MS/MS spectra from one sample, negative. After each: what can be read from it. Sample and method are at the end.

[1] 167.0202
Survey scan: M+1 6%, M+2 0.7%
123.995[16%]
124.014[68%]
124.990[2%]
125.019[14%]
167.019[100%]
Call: Ion C5H3N4O3-, likely [M-H]- of C5H4N4O3; structure open. Retention 1.4 min. Collision energy 10.9.
Annotated peaks: 124.014 = C4H2N3O2- (loss of HNCO) | 167.019 = precursor
Structure candidates for C5H4N4O3 [M-H]-, most likely first: Uric acid, O=c1[nH]c(=O)c2[nH]c(O)nc2[nH]1: 21% | not listed: 79%

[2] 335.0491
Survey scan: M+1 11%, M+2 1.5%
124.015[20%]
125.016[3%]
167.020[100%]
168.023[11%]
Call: Ion formula C10H7N8O6-; adduct and structure open. Retention 1.4 min. Collision energy 24.
Annotated peaks: 167.020 = C5H3N4O3- (loss of C5H4N4O3)

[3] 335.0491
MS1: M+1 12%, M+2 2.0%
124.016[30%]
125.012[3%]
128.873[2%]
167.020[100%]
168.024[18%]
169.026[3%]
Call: Ion formula C10H7N8O6-; adduct and structure open. Retention 1.6 min. Collision energy 24.
Annotated peaks: 167.020 = C5H3N4O3- (loss of C5H4N4O3)

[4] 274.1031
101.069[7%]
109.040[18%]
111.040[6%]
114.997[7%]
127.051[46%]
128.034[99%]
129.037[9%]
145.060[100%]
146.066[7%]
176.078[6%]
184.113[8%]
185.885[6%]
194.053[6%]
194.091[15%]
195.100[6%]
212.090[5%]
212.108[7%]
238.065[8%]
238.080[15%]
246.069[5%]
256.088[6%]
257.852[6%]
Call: Ion formula C10H16N3O6-; adduct and structure open. Retention 4.2 min. Collision energy 19.
Annotated peaks: 109.040 = C5H5N2O- (loss of C5H11NO5) | 127.051 = C5H7N2O2- (loss of C5H9NO4) | 128.034 = C5H6NO3- (loss of C5H10N2O3) | 145.060 = C5H9N2O3- (loss of C5H7NO3) | 194.091 = C9H12N3O2- (loss of CH4O4) | 238.080 = C10H12N3O4- (loss of 2 H2O)

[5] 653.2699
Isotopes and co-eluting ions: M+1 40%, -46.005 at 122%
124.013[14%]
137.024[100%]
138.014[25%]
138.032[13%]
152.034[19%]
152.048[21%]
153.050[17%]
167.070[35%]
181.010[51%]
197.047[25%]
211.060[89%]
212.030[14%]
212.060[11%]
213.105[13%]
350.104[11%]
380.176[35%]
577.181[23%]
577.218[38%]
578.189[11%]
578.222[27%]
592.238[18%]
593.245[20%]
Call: Ion formula C34H41N2O11-; adduct and structure open. Retention 6.7 min. Collision energy 49.8.
Annotated peaks: 137.024 = C7H5O3- | 152.034 = C7H6NO3- | 153.050 = C3H9N2O5- | 167.070 = C9H11O3- | 197.047 = C12H7NO2-• | 211.060 = C10H11O5- | 212.030 = C9H8O6-• | 350.104 = C13H20NO10- | 578.222 = C31H34N2O9-• | 592.238 = C32H36N2O9-• | 593.245 = C32H37N2O9- (loss of C2H4O2)

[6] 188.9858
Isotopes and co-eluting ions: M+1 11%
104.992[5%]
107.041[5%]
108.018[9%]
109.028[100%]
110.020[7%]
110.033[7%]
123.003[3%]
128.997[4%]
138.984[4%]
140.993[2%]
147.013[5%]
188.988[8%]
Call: Ion C6H5O5S-, likely [M-H]- of C6H6O5S; structure open. Retention 13.0 min. Collision energy 13.
Annotated peaks: 109.028 = C6H5O2- (loss of SO3)
Structure candidates for C6H6O5S [M-H]-, most likely first: Pyrocatechol sulfate, O=S(=O)(O)Oc1ccccc1O: 46% | not listed: 54%

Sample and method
Sample origin: Homo sapiens
MS platform: Agilent 6550 QTOF
Preparation in this study: Chloroform-methanol (2:1) extraction split into aqueous and organic fractions, reconstituted in methanol-water with reserpine internal standard; HILIC and RPLC on Agilent 6550 Q-TOF, positive and negative ionization.
Sample metadata: clinical group: unexplained infertility; method: HILIC negative mode; material: follicular fluid; fertility status: UI; sample source: Follicular fluid
Study: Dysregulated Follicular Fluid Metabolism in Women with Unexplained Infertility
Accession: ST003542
